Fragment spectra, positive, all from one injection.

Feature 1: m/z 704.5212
184.0734 100 C5H15NO4P+
704.5220 32 precursor
701.5303 13
702.5261 7
185.0753 6
124.9977 3
264.2708 3
-> Lipid: PC 30:1 (C38H74NO8P, [M+H]+). Only the total of carbons and double bonds is known. It comes off at 12.5 min.

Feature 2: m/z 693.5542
552.5361 100
553.5412 61
693.5529 56 precursor
326.3097 17
184.0723 16 C5H15NO4P+
534.5219 16 C35H68NO2+
690.5526 11
308.2924 9 C20H38NO+
690.4980 9
554.5389 9
691.5003 8
691.5439 5
284.2962 5
516.4974 4 C31H66NO4+
691.4435 4
327.3101 4
340.3113 4
552.4567 4
675.2953 4
266.2914 3
305.2479 3
-> Composition C37H78N2O7P+; not identified further. Class: Organic phosphoric acids and derivatives. It comes off at 11.9 min.

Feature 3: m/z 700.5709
184.0726 100
264.2686 68
520.5090 24
265.2722 19
682.5614 17 C40H76NO7+
683.5640 10
282.2785 9 C18H36NO+
252.2670 7 C17H34N+
521.5089 7
185.0764 5
124.9975 3
538.5134 3
-> [M+H]+ of HexCer 18:1;O2/16:0, C40H77NO8 (rule-based lipid annotation). Double-bond positions are not determined. It comes off at 12.6 min.

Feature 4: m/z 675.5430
184.0730 100 C5H15NO4P+
538.5187 34 C34H68NO3+
675.5410 26 precursor
673.5065 9
673.4595 7
185.0794 5
539.5226 5
124.9965 3
86.0935 3
-> Level 3: SM 32:1;O2 | C37H75N2O6P | [M+H]+. It comes off at 11.4 min.

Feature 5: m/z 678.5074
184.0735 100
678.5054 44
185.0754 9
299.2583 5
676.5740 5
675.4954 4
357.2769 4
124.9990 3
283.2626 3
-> Fragments are those of a phosphatidylcholine. Mass fits PC 28:0, C36H72NO8P, as [M+H]+. It comes off at 12.4 min.

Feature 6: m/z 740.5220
599.5034 100 C39H67O4+
740.5179 45 precursor
600.5093 34
313.2743 18 C22H35N+•
601.5040 11 C38H67NO4+•
184.0754 9 C12H10NO+
737.5681 9
264.2661 7
737.5308 6
361.2865 6
738.5385 5
330.2846 5
489.3973 5
726.5826 5
239.2403 5
367.2868 5
314.2814 4 C22H36N+
346.2490 4 C18H37NO3P+
81.0709 4
325.8730 3
113.1329 3
344.9616 3
119.0835 3
161.0929 3
282.2570 3
331.2804 3
-> Composition C41H75NO8P+; not identified further. Class: Glycerophospholipids. It comes off at 13.2 min.

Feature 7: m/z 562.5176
264.2684 100 C18H34N+
544.5196 37
265.2720 12
545.5139 12 C36H67NO2+•
527.4843 11
282.2798 8
546.5089 7
265.0513 7
252.2709 6
501.4487 6
329.2600 6
405.3869 5
372.2305 5
165.1595 5
266.2805 5
529.4926 5
135.1181 5
266.0990 5
330.2620 4
163.1087 4
173.0957 4
331.2532 4
126.0948 4
191.1045 4
387.3702 4
548.5142 4
163.1516 4
287.2415 4
-> Cer 18:1;O2/18:2, C36H67NO3, [M+H]+; ceramide by its class-specific fragments. Double-bond positions are not determined. It comes off at 13.4 min.

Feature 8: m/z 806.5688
184.0726 100 C5H15NO4P+
806.5695 23 precursor
185.0766 5
803.5690 4
264.2677 4 C18H34N+
124.9975 4
803.2183 4
-> PC 38:6, C46H80NO8P, [M+H]+; phosphatidylcholine by its class-specific fragments. Sum composition; the individual chains are not resolved. It comes off at 13.0 min.

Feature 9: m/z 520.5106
264.2676 100 C18H34N+
520.5115 53 precursor
282.2793 19
265.2690 14
252.2709 13
502.4991 5
283.2849 4
517.3515 3
503.5148 3
-> Fragments are those of a ceramide. Mass fits Cer 18:1;O2/16:0, C34H67NO3, as [M+H-H2O]+. Double-bond positions are not determined. It comes off at 13.9 min.

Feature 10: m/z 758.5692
184.0731 100 C5H15NO4P+
758.5717 38 precursor
185.0770 7
124.9982 4
-> phosphatidylcholine; PC 34:2; C42H80NO8P; [M+H]+. Only the total of carbons and double bonds is known. It comes off at 12.3 min.

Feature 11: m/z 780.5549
184.0728 100 C5H15NO4P+
780.5536 20 precursor
125.0000 4 C2H6O4P+
185.0761 4
777.5287 3
-> Fragments are those of a phosphatidylcholine. Mass fits PC 36:5, C44H78NO8P, as [M+H]+. Only the total of carbons and double bonds is known. It comes off at 12.6 min.

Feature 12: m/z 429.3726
429.3726 100 precursor
165.0908 40 C10H13O2+
427.3434 11
427.3043 10
163.1099 10
205.1199 9
219.1377 8 C14H19O2+
121.1000 6 C9H13+
177.0894 6 C11H13O2+
85.0982 5
124.1198 5
175.0773 5
191.1068 5 C12H15O2+
192.1193 4
177.1242 4
247.1693 4 C16H23O2+
233.1535 4 C15H21O2+
289.2191 4
383.3748 4
410.7835 4
231.1392 3
149.0985 3
173.1325 3 C13H17+
131.0856 3 C10H11+
203.1420 3 C14H19O+
216.1156 3
189.0824 2
219.1735 2 C15H23O+
-> Composition C29H49O2+; not identified further. It comes off at 12.8 min.

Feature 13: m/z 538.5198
264.2688 100
520.5118 77
265.2701 22
282.2779 18 C18H36NO+
521.5143 18
252.2675 14 C17H34N+
502.4974 13 C34H64NO+
522.5122 8
503.5089 3
283.2885 3
-> Level 3: Cer 18:1;O2/16:0 | C34H67NO3 | [M+H]+. Double-bond positions are not determined. It comes off at 13.8 min.

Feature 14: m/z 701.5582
184.0725 100 C5H15NO4P+
701.5545 23 precursor
185.0769 7
124.9989 5 C2H6O4P+
699.4932 4
-> sphingomyelin; SM 34:2;O2; C39H77N2O6P; [M+H]+. Sum composition; the individual chains are not resolved. It comes off at 11.7 min.

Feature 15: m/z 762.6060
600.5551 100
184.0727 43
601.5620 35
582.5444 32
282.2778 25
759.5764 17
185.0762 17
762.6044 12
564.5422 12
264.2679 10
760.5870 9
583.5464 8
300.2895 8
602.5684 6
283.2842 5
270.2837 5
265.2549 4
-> Unknown. It comes off at 12.7 min.

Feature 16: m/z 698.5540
264.2694 100
698.5486 55 precursor
518.4908 20 C34H64NO2+
520.5022 17
265.2694 12
519.4960 12
283.2852 11
252.2691 11
266.2828 7 C18H36N+
264.2398 6
237.1859 6
149.0941 6
282.2775 6 C18H36NO+
389.2879 6 C21H41O6+
85.0970 6
167.0683 6
173.1308 6 C13H17+
141.0751 5
254.2502 5
383.9325 5
694.5576 5
106.0567 5
265.9825 5
537.5165 5
121.0951 5
307.2669 4
300.2545 4
322.0013 4
-> hexosylceramide; HexCer 18:1;O2/16:1; C40H75NO8; [M+H]+. It comes off at 12.4 min.

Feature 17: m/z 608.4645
608.4630 100 precursor
184.0736 69
605.4544 17
124.9988 16 C2H6O4P+
104.1066 13 C5H14NO+
425.4062 10
323.2522 10
258.1083 8 C8H21NO6P+
605.5156 7
166.0578 7
587.4728 6
123.1138 6
590.4385 5
391.3446 5
317.2225 5 C17H34O3P+
305.1826 5
590.4733 5
152.0565 4
606.3842 4
121.0993 4
191.1461 4
193.2043 4
108.0840 4
463.3150 4 C24H48O6P+
487.0641 4
591.5037 4
592.4822 4
237.1477 4 C14H21O3+
-> Level 3: LPC 24:0 | C32H66NO7P | [M+H]+. It comes off at 11.7 min.

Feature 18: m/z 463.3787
463.3788 100 precursor
139.0752 38 C8H11O2+
445.3697 21
127.0742 17 C7H11O2+
177.0892 8
85.0972 5
97.0982 5
347.3392 5
446.3702 4
417.3723 4 C28H49O2+
399.3589 3 C28H47O+
81.0672 3
175.1124 3
125.0565 3
373.3047 3
447.3794 3
173.1027 3
140.0773 3
167.0710 2
123.0779 2
149.1319 2 C11H17+
165.0936 2
343.0089 2
135.1154 2 C10H15+
189.1300 2
402.1897 2
403.3636 2
128.0786 2
-> Composition C29H51O4+; not identified further. It comes off at 11.9 min.

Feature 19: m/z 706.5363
184.0735 100 C5H15NO4P+
706.5394 26 precursor
703.5135 12
703.5701 6
704.5787 5
704.5186 5
185.0746 4
86.0954 4
-> phosphatidylcholine; PC 30:0; C38H76NO8P; [M+H]+. It comes off at 11.5 min.

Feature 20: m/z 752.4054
709.3801 100 C39H48FN9O3+•
711.3773 46 C39H48FN8O4+
710.3821 40
712.3850 20 C39H49FN8O4+•
750.5394 15
361.2716 13
693.3449 9
695.3474 5
390.2750 5
713.3927 4 C39H50FN8O4+
694.3557 4
362.2770 4
331.1463 3
-> Level 4: C41H51FN9O4+. It comes off at 14.2 min.

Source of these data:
Source: Mus musculus
Instrument: maXis
Preparation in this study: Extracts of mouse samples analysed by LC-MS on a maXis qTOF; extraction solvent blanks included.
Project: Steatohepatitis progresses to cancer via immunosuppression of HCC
